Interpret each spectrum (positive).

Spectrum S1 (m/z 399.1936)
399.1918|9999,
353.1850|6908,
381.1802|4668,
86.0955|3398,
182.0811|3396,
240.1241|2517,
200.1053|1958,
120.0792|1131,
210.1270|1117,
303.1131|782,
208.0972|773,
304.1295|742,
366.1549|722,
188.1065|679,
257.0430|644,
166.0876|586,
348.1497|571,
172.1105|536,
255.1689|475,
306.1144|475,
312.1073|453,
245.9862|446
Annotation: C22H27N2O5+; most likely C22H26N2O5 as [M+H]+. No structure assigned. Retention time: 246 s.
Peak assignments: m/z 86.0955 C5H12N+; m/z 120.0792 C8H10N+; m/z 172.1105 C12H14N+; m/z 182.0811 C9H12NO3+; m/z 188.1065 C12H14NO+; m/z 200.1053 C13H14NO+ (C9H13NO4 lost); m/z 208.0972 C11H14NO3+ (C11H13NO2 lost); m/z 210.1270 C15H16N+ (C7H11NO5 lost); m/z 257.0430 C14H9O5+ (C8H18N2 lost); m/z 303.1131 C19H15N2O2+ (C3H12O3 lost); m/z 304.1295 C17H20O5+•; m/z 353.1850 C21H25N2O3+ (CH2O2 lost); m/z 366.1549 C21H22N2O4+•; m/z 381.1802 C22H25N2O4+ (H2O lost); m/z 399.1918 C22H27N2O5+ precursor
Structure candidates for C22H26N2O5 [M+H]+, most likely first: COc1ccc2c(c1O)N(C(C)=O)C1C3C(O)OCC=C4CN5CCC21C5CC43 0.06; CC=C1CN2C3CC45c6cc(OC)c(OC)cc6N(C)C4(O3)C2CC1C5C(=O)O 0.04; other 0.90

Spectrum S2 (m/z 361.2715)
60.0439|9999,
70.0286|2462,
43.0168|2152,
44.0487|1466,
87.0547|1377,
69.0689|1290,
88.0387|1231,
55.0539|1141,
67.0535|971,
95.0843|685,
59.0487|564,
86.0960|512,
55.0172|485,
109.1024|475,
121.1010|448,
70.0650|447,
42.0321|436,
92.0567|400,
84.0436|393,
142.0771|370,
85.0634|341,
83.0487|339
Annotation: C18H37N2O5+; most likely C18H36N2O5 as [M+H]+. No structure assigned. Retention time: 249 s.
Peak assignments: m/z 43.0168 C2H3O+; m/z 44.0487 C2H6N+; m/z 55.0172 C3H3O+; m/z 55.0539 C4H7+; m/z 59.0487 C3H7O+; m/z 60.0439 C2H6NO+; m/z 67.0535 C5H7+; m/z 69.0689 C5H9+; m/z 70.0286 C3H4NO+; m/z 70.0650 C4H8N+; m/z 86.0960 C5H12N+; m/z 87.0547 C3H7N2O+; m/z 88.0387 C3H6NO2+; m/z 95.0843 C7H11+; m/z 121.1010 C9H13+
Structure candidates for C18H36N2O5 [M+H]+, most likely first: Neoenactin NL1, CCCCCC(O)CCCCCCC(=O)CCN(O)C(=O)C(N)CO 0.37; other 0.63

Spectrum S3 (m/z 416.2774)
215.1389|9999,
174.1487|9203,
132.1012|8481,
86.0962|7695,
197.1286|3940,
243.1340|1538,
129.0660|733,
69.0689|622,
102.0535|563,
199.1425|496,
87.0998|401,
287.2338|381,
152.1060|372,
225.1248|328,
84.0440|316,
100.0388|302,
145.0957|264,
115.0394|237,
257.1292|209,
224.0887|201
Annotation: C20H38N3O6+; most likely C20H37N3O6 as [M+H]+. No structure assigned. Likely class: Polypeptides. Retention time: 253 s.
Peak assignments: m/z 69.0689 C5H9+; m/z 86.0962 C5H12N+; m/z 102.0535 C4H8NO2+; m/z 129.0660 C5H9N2O2+; m/z 132.1012 C6H14NO2+; m/z 174.1487 C9H20NO2+; m/z 197.1286 C10H17N2O2+; m/z 199.1425 C10H19N2O2+; m/z 215.1389 C10H19N2O3+; m/z 243.1340 C11H19N2O4+ (C9H19NO2 lost)

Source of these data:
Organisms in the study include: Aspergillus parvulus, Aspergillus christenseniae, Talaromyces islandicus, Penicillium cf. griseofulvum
MS platform: 6545 Q-TOF LC/MS
Study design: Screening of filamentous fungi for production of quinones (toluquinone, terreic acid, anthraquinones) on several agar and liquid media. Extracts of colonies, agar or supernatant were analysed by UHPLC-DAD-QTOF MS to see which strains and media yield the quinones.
Dataset: Production of fungal quinones - problems and prospects MS data
Tags: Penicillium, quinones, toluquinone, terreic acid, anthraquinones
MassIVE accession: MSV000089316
